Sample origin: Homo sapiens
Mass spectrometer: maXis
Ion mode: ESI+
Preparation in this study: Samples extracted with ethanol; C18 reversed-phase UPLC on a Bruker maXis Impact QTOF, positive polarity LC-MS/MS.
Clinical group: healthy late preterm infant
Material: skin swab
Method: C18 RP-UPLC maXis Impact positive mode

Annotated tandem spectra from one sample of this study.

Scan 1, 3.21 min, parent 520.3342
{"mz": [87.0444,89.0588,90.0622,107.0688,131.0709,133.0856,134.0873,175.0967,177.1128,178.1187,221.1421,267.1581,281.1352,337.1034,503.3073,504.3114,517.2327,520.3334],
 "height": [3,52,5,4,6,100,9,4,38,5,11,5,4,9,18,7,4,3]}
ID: [M+NH4]+ of C22H46O12: undecaethylene glycol, OCCOCCOCCOCCOCCOCCOCCOCCOCCOCCOCCO. Class: Organooxygen compounds. Confidence 0.93.
Possible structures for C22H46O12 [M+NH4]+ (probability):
- undecaethylene glycol, OCCOCCOCCOCCOCCOCCOCCOCCOCCOCCOCCO, p=93%
- other, p=7%

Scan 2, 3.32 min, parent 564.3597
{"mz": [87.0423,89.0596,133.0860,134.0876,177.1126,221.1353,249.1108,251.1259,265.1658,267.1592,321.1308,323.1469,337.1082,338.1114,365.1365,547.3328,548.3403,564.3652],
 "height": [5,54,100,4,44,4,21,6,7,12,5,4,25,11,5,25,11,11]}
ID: Tentative: dodecaethylene glycol (C24H50O13, [M+NH4]+), O(CCOCCO)CCOCCOCCOCCOCCOCCOCCOCCOCCOCCO, or a close isomer. Compound class: Organic oxygen compounds > Organooxygen compounds.

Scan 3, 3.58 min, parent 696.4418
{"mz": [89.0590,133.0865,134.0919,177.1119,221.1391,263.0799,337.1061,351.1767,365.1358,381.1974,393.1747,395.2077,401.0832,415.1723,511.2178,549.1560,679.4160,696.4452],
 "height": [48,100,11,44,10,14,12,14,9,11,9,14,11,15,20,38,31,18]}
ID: [M+NH4]+ of C30H62O16: HO-PEG15-OH, OCCOCCOCCOCCOCCOCCOCCOCCOCCOCCOCCOCCOCCOCCOCCO. Confidence 0.98.
Possible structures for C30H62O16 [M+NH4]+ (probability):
- HO-PEG15-OH, OCCOCCOCCOCCOCCOCCOCCOCCOCCOCCOCCOCCOCCOCCOCCO, p=98%
- other, p=2%

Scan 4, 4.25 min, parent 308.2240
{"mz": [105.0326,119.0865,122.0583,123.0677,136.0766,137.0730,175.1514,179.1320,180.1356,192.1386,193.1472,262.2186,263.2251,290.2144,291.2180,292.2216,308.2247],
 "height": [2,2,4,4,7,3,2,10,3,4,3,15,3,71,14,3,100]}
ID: C18H30NO3+; most likely C18H29NO3 as [M+H]+. No structure assigned. Class: Pyridines and derivatives. Confidence 0.99.

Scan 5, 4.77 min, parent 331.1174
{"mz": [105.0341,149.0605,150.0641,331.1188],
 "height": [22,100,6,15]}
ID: C18H19O6+; most likely C18H18O6 as [M+H]+. No structure assigned. Class: Benzene and substituted derivatives. Confidence 0.94.
Possible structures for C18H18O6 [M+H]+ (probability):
- O=C(OCCOOCCOC(=O)c1ccccc1)c1ccccc1 (in silico), p=11%
- O=C(OCCOCCOC(=O)c1ccccc1O)c1ccccc1 (in silico), p=4%
- other, p=85%

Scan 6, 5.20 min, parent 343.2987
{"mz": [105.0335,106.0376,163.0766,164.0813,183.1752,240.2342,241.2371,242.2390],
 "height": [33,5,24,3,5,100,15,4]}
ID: Composition C19H39N2O3+; not identified further. Confidence 1.00.

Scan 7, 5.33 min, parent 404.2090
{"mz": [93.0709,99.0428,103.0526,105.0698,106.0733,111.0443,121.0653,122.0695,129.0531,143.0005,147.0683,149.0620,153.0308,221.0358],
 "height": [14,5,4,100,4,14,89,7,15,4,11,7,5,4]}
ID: C22H30NO6+; most likely C22H26O6 as [M+NH4]+. No structure assigned. Confidence 0.95.
Possible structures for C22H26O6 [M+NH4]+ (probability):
- Cc1ccc(C2OC3COC(c4ccc(C)cc4)OC3C(C(O)CO)O2)cc1, p=47%
- Cc1ccc(C2OCC(C(O)C(O)C3COC(c4ccc(C)cc4)O3)O2)cc1, p=9%
- Cc1ccccc1C1OC2COC(c3ccccc3C)OC2C(C(O)CO)O1, p=4%
- Cc1ccc(C2OCC(C3OC(c4ccc(C)cc4)OC3C(O)CO)O2)cc1, p=3%
- other, p=37%

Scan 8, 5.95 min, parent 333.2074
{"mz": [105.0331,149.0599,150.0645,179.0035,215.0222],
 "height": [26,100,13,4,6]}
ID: Composition C18H30NaO4+; not identified further. This ion alone may not settle the call. Confidence 0.93.

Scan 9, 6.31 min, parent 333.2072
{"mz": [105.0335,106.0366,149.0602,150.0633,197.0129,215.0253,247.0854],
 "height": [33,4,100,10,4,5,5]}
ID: Composition C18H30NaO4+; not identified further. This ion alone may not settle the call. Confidence 0.93.

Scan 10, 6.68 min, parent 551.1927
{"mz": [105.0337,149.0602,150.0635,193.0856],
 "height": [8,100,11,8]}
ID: Composition C30H31O10+; not identified further. Class: Benzene and substituted derivatives. Confidence 0.99.

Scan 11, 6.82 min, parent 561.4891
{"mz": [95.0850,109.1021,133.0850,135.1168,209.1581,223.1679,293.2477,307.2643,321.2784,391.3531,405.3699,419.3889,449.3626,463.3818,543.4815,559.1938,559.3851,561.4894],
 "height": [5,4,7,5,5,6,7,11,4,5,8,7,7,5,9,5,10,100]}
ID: Composition C36H65O4+; not identified further. Class: Fatty Acyls. Confidence 1.00.

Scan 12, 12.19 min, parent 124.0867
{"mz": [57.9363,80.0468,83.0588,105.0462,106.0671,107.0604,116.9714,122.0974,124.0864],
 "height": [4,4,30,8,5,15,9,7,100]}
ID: Composition C6H10N3+; not identified further. Confidence 1.00.
